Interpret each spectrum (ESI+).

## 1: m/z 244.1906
143.1069 999 C8H15O2+
209.1540 940 C13H21O2+
133.1013 533
181.1225 515 C11H17O2+
191.1070 503
71.0496 496 C4H7O+
119.0857 482 C9H11+
191.1433 458 C13H19O+
163.1121 446 C11H15O+
151.1120 443 C10H15O+
125.0962 420
111.0442 411 C6H7O2+
173.1327 398 C13H17+
227.1283 387
123.1170 383 C9H15+
81.0702 277 C6H9+
111.0805 263 C7H11O+
107.0857 235 C8H11+
121.1013 231
93.0701 230 C7H9+
109.1014 218 C8H13+
97.1014 187 C7H13+
Call: C13H26NO3+; most likely C13H22O3 as [M+NH4]+. No structure assigned. Estimated probability 0.93. RT 3.0 min.

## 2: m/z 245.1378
181.1225 999 C11H17O2+
191.1069 940 C12H15O2+
209.1538 849
163.1120 777 C11H15O+
227.1281 758 C12H19O4+
111.0442 730 C6H7O2+
71.0495 492 C4H7O+
119.0857 472 C9H11+
125.0963 376
151.1120 349 C10H15O+
173.1327 345
133.1013 335
191.1433 308
135.1170 289 C10H15+
153.1276 279 C10H17O+
121.1013 265
143.1070 264 C8H15O2+
210.1573 263
107.0856 261 C8H11+
109.1014 260 C8H13+
170.0603 251
97.1014 244 C7H13+
Call: C12H21O5+; most likely C12H20O5 as [M+H]+. No structure assigned. Estimated probability 0.94. RT 3.0 min.

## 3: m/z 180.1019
134.0966 999 C9H12N+
180.1022 931 precursor
162.0917 792 C10H12NO+
99.0442 262 C5H7O2+
56.9654 254
97.9915 97
120.0810 85 C8H10N+
116.0020 74
93.0701 60 C7H9+
106.0652 46 C7H8N+
117.0701 41 C9H9+
121.0650 41 C8H9O+
Call: C10H14NO2+; most likely C10H13NO2 as [M+H]+. No structure assigned. Estimated probability 0.85. RT 3.0 min.

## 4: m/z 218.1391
141.0911 999 C8H13O2+
113.0962 688 C7H13O+
201.1122 223 C10H17O4+
123.0806 183
95.0856 158 C7H11+
81.0702 73 C6H9+
85.0286 46 C4H5O2+
99.0443 44 C5H7O2+
Call: C10H20NO4+; most likely C10H16O4 as [M+NH4]+. No structure assigned. Estimated probability 0.99. RT 3.0 min.

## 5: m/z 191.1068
191.1069 999 precursor
109.0650 996 C7H9O+
145.1014 960 C11H13+
163.1121 281 C11H15O+
105.0701 250 C8H9+
119.0857 204 C9H11+
173.0964 198 C12H13O+
147.1171 177 C11H15+
133.1014 168
131.0857 142 C10H11+
83.0494 88 C5H7O+
105.9632 82
149.0965 81 C10H13O+
121.1014 74
107.0857 73 C8H11+
173.1327 71
167.9768 63
93.0700 62 C7H9+
91.0543 61 C7H7+
81.0701 59 C6H9+
117.0701 58 C9H9+
135.1170 56 C10H15+
Call: The ion is C12H15O2+. Possibly formed in the source. Estimated probability 1.00. RT 3.0 min.

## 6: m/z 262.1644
227.1282 999 C12H19O4+
191.1071 519 C12H15O2+
181.1226 413 C11H17O2+
163.1121 327 C11H15O+
111.0442 256 C6H7O2+
175.0281 212
209.1179 173 C12H17O3+
109.1013 110 C8H13+
153.1277 107 C10H17O+
173.0964 97 C12H13O+
193.0387 85
135.1169 80 C10H15+
111.0805 79 C7H11O+
107.0858 64 C8H11+
216.0554 63
226.1526 62
149.0963 61 C10H13O+
95.0856 61 C7H11+
67.0546 60 C5H7+
147.1165 60 C11H15+
145.1015 56 C11H13+
121.1013 56
Call: C12H24NO5+; most likely C12H20O5 as [M+NH4]+. No structure assigned. Estimated probability 0.96. RT 3.0 min.
Chance of each structure for C12H20O5 [M+NH4]+: 4-Oxododecanedioic acid, O=C(O)CCCCCCCC(=O)CCC(=O)O (30%) | 6-Oxododecanedioic acid, O=C(O)CCCCCC(=O)CCCCC(=O)O (4%) | something else (66%)

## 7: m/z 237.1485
237.1481 999 precursor
139.0756 929 C8H11O2+
151.0757 608 C9H11O2+
219.1384 529 C14H19O2+
99.0806 298 C6H11O+
149.0964 260 C10H13O+
123.0806 226
71.0496 225 C4H7O+
95.0857 219 C7H11+
93.0701 209 C7H9+
127.1119 199 C8H15O+
192.1383 198
81.0702 176 C6H9+
121.1014 172
109.0650 161 C7H9O+
173.1328 152 C13H17+
107.0857 131 C8H11+
131.0858 124 C10H11+
133.1012 115
161.0964 111 C11H13O+
201.1276 110 C14H17O+
119.0857 108 C9H11+
Call: The ion is C14H21O3+. Estimated probability 1.00. RT 3.1 min.

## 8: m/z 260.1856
225.1489 999 C13H21O3+
207.1384 533 C13H19O2+
111.0806 206 C7H11O+
243.1592 183 C13H23O4+
139.0757 173 C8H11O2+
179.1434 149 C12H19O+
127.0756 122 C7H11O2+
101.0597 105 C5H9O2+
99.0444 100 C5H7O2+
189.1280 89 C13H17O+
119.0858 88 C9H11+
147.1171 87 C11H15+
93.0700 87 C7H9+
129.0549 86 C6H9O3+
107.0854 81 C8H11+
95.0854 78 C7H11+
81.0700 78 C6H9+
99.0805 72 C6H11O+
161.1327 71 C12H17+
151.1120 70 C10H15O+
109.1015 67 C8H13+
123.0805 67
Call: The ion is C13H26NO4+. Estimated probability 1.00. RT 3.1 min.

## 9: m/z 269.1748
183.1019 999 C10H15O3+
233.1539 423 C15H21O2+
123.0806 412
127.1119 275 C8H15O+
137.0963 238 C9H13O+
119.0857 218 C9H11+
251.1647 201 C15H23O3+
165.0915 194 C10H13O2+
269.1744 176 precursor
121.1014 173
145.1014 162 C11H13+
95.0856 150 C7H11+
123.1170 147 C9H15+
71.0496 142 C4H7O+
155.1069 135 C9H15O2+
81.0702 133 C6H9+
107.0858 130 C8H11+
69.0339 128 C4H5O+
109.1015 124 C8H13+
93.0700 121 C7H9+
133.1013 114
147.0805 113 C10H11O+
Call: The ion is C15H25O4+. Estimated probability 1.00. RT 3.1 min.

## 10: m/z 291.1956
147.1169 999 C11H15+
99.0442 718 C5H7O2+
135.0806 519 C9H11O+
273.1852 424 C18H25O2+
137.0961 406 C9H13O+
215.1434 390 C15H19O+
145.1013 386 C11H13+
291.1951 333 precursor
133.1013 320
109.1014 310 C8H13+
119.0856 293 C9H11+
107.0857 278 C8H11+
163.1120 259 C11H15O+
105.0700 243 C8H9+
109.0649 239 C7H9O+
123.0806 222
95.0856 209 C7H11+
81.0702 207 C6H9+
173.1332 202 C13H17+
255.1767 183
71.0495 181 C4H7O+
249.1462 181
Call: The ion is C18H27O3+. Estimated probability 1.00. RT 3.2 min.

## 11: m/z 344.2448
99.0442 999 C5H7O2+
127.0755 891 C7H11O2+
291.1956 795 C18H27O3+
309.1694 542
233.1537 524 C15H21O2+
123.0806 455
273.1849 435 C18H25O2+
59.0497 413 C3H7O+
135.0806 402 C9H11O+
125.0962 399
205.1225 395
95.0857 387 C7H11+
291.1594 368
209.1176 353
147.1169 352 C11H15+
107.0857 351 C8H11+
163.1120 346 C11H15O+
167.1434 345 C11H19O+
109.1013 328 C8H13+
145.1014 305 C11H13+
93.0700 302 C7H9+
327.1803 301
Call: C18H34NO5+; most likely C18H30O5 as [M+NH4]+. No structure assigned. Estimated probability 0.97. RT 3.2 min.

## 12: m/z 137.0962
137.0963 999 precursor
109.1013 216 C8H13+
122.0728 205 C8H10O+•
95.0856 124 C7H11+
67.0547 84 C5H7+
119.0857 81 C9H11+
81.0702 76 C6H9+
91.0543 38 C7H7+
93.0701 29 C7H9+
121.0649 21 C8H9O+
109.0649 18 C7H9O+
95.0494 18 C6H7O+
79.0544 17 C6H7+
107.0492 16 C7H7O+
128.9510 16
57.0704 15 C4H9+
108.0889 12
55.9350 10
107.0854 9 C8H11+
122.0362 9
Call: The ion is C9H13O+. Estimated probability 1.00. RT 3.2 min.

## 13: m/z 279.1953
109.0649 999 C7H9O+
127.1118 399 C8H15O+
107.0856 312 C8H11+
175.1119 303 C12H15O+
149.0236 302
125.0961 244
71.0495 244 C4H7O+
155.1068 241 C9H15O2+
95.0857 231 C7H11+
111.0806 220 C7H11O+
81.0701 214 C6H9+
105.0700 198 C8H9+
93.0701 197 C7H9+
123.0805 184
99.0441 163 C5H7O2+
119.0857 161 C9H11+
121.1014 161
261.1853 158 C17H25O2+
147.1169 148 C11H15+
149.0961 143 C10H13O+
109.1011 142 C8H13+
135.0807 140 C9H11O+
Call: The ion is C17H27O3+. Estimated probability 0.99. RT 3.2 min.

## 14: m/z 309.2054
309.2039 999 precursor
99.0441 729 C5H7O2+
291.1953 580 C18H27O3+
107.0492 557 C7H7O+
123.0805 457
85.0286 451 C4H5O2+
107.0856 426 C8H11+
125.0961 420
81.0701 407 C6H9+
93.0700 391 C7H9+
291.1591 386
205.1225 384 C13H17O2+
121.1012 375
109.0649 371 C7H9O+
273.1849 365 C18H25O2+
95.0856 361 C7H11+
149.0962 350 C10H13O+
163.1118 344 C11H15O+
101.0598 338 C5H9O2+
71.0495 319 C4H7O+
145.1012 319 C11H13+
135.0804 315 C9H11O+
Call: The ion is C18H29O4+. Estimated probability 1.00. RT 3.2 min.

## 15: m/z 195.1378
81.0701 999 C6H9+
135.1169 595 C10H15+
113.9639 429
93.0701 402 C7H9+
107.0856 345 C8H11+
95.0855 297 C7H11+
177.1276 294 C12H17O+
159.1170 282 C12H15+
195.1380 232 precursor
131.9744 230
149.1327 225 C11H17+
85.0651 222 C5H9O+
101.0598 201 C5H9O2+
121.1011 200
135.0443 199
131.0543 189
135.0808 185 C9H11O+
67.0546 180 C5H7+
178.1224 156
149.0965 156 C10H13O+
109.0646 150 C7H9O+
79.0546 141 C6H7+
Call: C12H19O2+; most likely C12H18O2 as [M+H]+. No structure assigned. Estimated probability 0.92. RT 3.2 min.

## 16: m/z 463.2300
107.0492 999 C7H7O+
131.0492 334 C9H7O+
173.0600 295 C11H9O2+
187.1118 277 C13H15O+
307.1690 196
133.0649 177 C9H9O+
349.1805 168 C23H25O3+
147.0805 166 C10H11O+
173.0960 153 C12H13O+
189.1274 141 C13H17O+
213.1276 120 C15H17O+
159.0805 87 C11H11O+
197.0599 82 C13H9O2+
171.0806 75 C12H11O+
145.0648 72 C10H9O+
121.0649 69 C8H9O+
283.1693 67 C19H23O2+
373.1806 65 C25H25O3+
319.1692 54 C22H23O2+
85.0286 51 C4H5O2+
331.1695 49
157.0652 47 C11H9O+
Call: Putatively 2-[1,7-bis(4-hydroxyphenyl)heptan-3-yloxy]-6-(hydroxymethyl)oxane-3,4,5-triol (C25H34O8, [M+H]+): OCC1OC(OC(CCCCc2ccc(O)cc2)CCc2ccc(O)cc2)C(O)C(O)C1O Isomers are not excluded. RT 3.2 min.

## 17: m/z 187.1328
123.1169 999 C9H15+
81.0701 543 C6H9+
133.1012 368
83.0857 286 C6H11+
187.1326 174 precursor
93.0700 168 C7H9+
67.0546 160 C5H7+
55.0548 125 C4H7+
71.0495 117 C4H7O+
123.0805 112
95.0855 103 C7H11+
109.1013 90 C8H13+
59.0496 83 C3H7O+
151.1117 80 C10H15O+
56.9653 77
105.0701 61 C8H9+
107.0855 59 C8H11+
69.0703 57 C5H9+
111.0806 56
97.1014 53 C7H13+
88.0217 53
127.0754 49 C7H11O2+
Call: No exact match. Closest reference: 3-hydroxy-8-undecenoic acid, CCC=CCCCCC(O)CC(=O)O ([M+H]+ 201.1485), shifted by -14.0157 (-CH2). (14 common, 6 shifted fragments) So [M+H]+ of C10H18O3. The scaffold is a hypothesis. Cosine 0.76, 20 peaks. RT 3.2 min.

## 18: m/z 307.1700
107.0492 999 C7H7O+
131.0492 841 C9H7O+
173.0963 399 C12H13O+
187.1118 330 C13H15O+
133.0648 279 C9H9O+
159.0806 231 C11H11O+
213.1275 187 C15H17O+
147.0804 182 C10H11O+
121.0648 72 C8H9O+
189.1273 69 C13H17O+
289.1796 64
99.0442 47 C5H7O2+
123.0806 46
149.0964 46 C10H13O+
93.0699 45 C7H9+
161.0962 45 C11H13O+
133.1011 42
135.0806 41 C9H11O+
Call: The ion is C21H23O2+. Estimated probability 0.98. RT 3.3 min.

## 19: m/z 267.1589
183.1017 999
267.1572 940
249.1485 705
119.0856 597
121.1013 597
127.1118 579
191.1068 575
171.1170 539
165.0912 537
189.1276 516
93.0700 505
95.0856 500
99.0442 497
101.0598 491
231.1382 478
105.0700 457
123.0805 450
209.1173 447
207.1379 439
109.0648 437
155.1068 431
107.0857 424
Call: Unassigned. RT 3.3 min.

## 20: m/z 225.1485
225.1485 999 precursor
155.1067 925 C9H15O2+
85.0650 910 C5H9O+
207.1382 827 C13H19O2+
162.0074 620
99.0442 562 C5H7O2+
107.0856 544 C8H11+
123.0804 544
109.0649 447 C7H9O+
149.0964 440 C10H13O+
71.0495 423 C4H7O+
84.9598 392
95.0856 370 C7H11+
193.0985 345
184.0933 344
81.0702 330 C6H9+
121.1013 301
93.0699 271 C7H9+
133.1012 271
147.1171 264 C11H15+
95.0493 248 C6H7O+
119.0856 245 C9H11+
Call: The ion is C13H21O3+. Estimated probability 1.00. RT 3.3 min.

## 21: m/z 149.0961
149.0963 999 precursor
105.0700 283 C8H9+
93.0700 216 C7H9+
121.1011 179
122.0193 150
91.0542 127 C7H7+
107.0855 119 C8H11+
131.0855 84 C10H11+
122.0967 83
79.0545 72 C6H7+
99.0032 49
121.0648 45 C8H9O+
121.0283 33
107.0491 33 C7H7O+
106.0732 32
81.0702 29 C6H9+
132.0039 28
120.0808 25
103.0541 25 C8H7+
107.0731 24
55.0184 24 C3H3O+
86.0258 24
Call: The ion is C10H13O+. Estimated probability 1.00. RT 3.3 min.

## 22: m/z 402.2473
349.2014 999 C20H29O5+
165.0913 495 C10H13O2+
99.0442 454 C5H7O2+
331.1906 403 C20H27O4+
183.1018 355 C10H15O3+
123.0805 323
267.1587 286 C15H23O4+
85.0650 208 C5H9O+
109.0649 196 C7H9O+
125.0962 188
95.0856 179 C7H11+
93.0699 176 C7H9+
249.1490 169
107.0857 164 C8H11+
121.1012 149
137.0961 138 C9H13O+
111.0803 132 C7H11O+
367.2126 121 C20H31O6+
127.0755 120 C7H11O2+
151.1120 118 C10H15O+
81.0702 116 C6H9+
153.0913 116 C9H13O2+
Call: C20H36NO7+; most likely C20H32O7 as [M+NH4]+. No structure assigned. Estimated probability 0.96. RT 3.3 min.

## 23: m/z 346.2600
211.1694 999 C13H23O2+
311.2210 925 C18H31O4+
193.1588 674
293.2106 517 C18H29O3+
127.1118 451 C8H15O+
275.2003 370 C18H27O2+
155.1067 364 C9H15O2+
175.1482 306 C13H19+
107.0856 301 C8H11+
125.0961 246
109.1013 219 C8H13+
189.1274 207 C13H17O+
105.0699 199 C8H9+
123.0804 183
151.1119 181 C10H15O+
169.1224 167 C10H17O2+
71.0495 166 C4H7O+
165.1274 160 C11H17O+
85.0649 140 C5H9O+
133.1012 138
93.0700 129 C7H9+
99.0441 124 C5H7O2+
Call: C18H36NO5+; most likely C18H32O5 as [M+NH4]+. No structure assigned. Estimated probability 0.92. RT 3.3 min.

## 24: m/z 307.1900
307.1884 999 precursor
125.0598 553 C7H9O2+
289.1790 502 C18H25O3+
165.1276 374 C11H17O+
123.0804 373
135.0805 347 C9H11O+
107.0856 325 C8H11+
107.0493 321 C7H7O+
95.0856 298 C7H11+
99.0441 283 C5H7O2+
95.0492 272 C6H7O+
97.0648 272 C6H9O+
143.0704 267 C7H11O3+
121.1011 259
109.0649 257 C7H9O+
137.0597 250 C8H9O2+
109.1013 244 C8H13+
133.1013 243
81.0701 243 C6H9+
271.1712 240 C18H23O2+
79.0543 238 C6H7+
165.0908 235 C10H13O2+
Call: The ion is C18H27O4+. Estimated probability 0.98. RT 3.3 min.

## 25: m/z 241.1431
181.1224 999 C11H17O2+
223.1332 407 C13H19O3+
167.1064 222 C10H15O2+
121.1014 214
95.0855 211 C7H11+
99.0442 206 C5H7O2+
107.0855 205 C8H11+
111.0804 182 C7H11O+
81.0701 168 C6H9+
101.0597 165 C5H9O2+
205.1222 162 C13H17O2+
97.0649 154 C6H9O+
137.0962 140 C9H13O+
163.1116 136 C11H15O+
93.0699 136 C7H9+
149.0964 132 C10H13O+
177.1277 131 C12H17O+
83.0855 128 C6H11+
109.0646 125 C7H9O+
135.1168 122 C10H15+
95.0489 118 C6H7O+
119.0859 117 C9H11+
Call: C13H21O4+; most likely C13H20O4 as [M+H]+. No structure assigned. Estimated probability 0.73. RT 3.3 min.

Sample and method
Organism: Homo sapiens
Acquired on: Q Exactive
Sample metadata: material: vagina; method: C18 positive ESI, Q Exactive; extract: ethanol-water (9:1); clinical group: healthy
Project: Amerindians UrbanizationGradient
Keywords: feces, urine, skin, urban
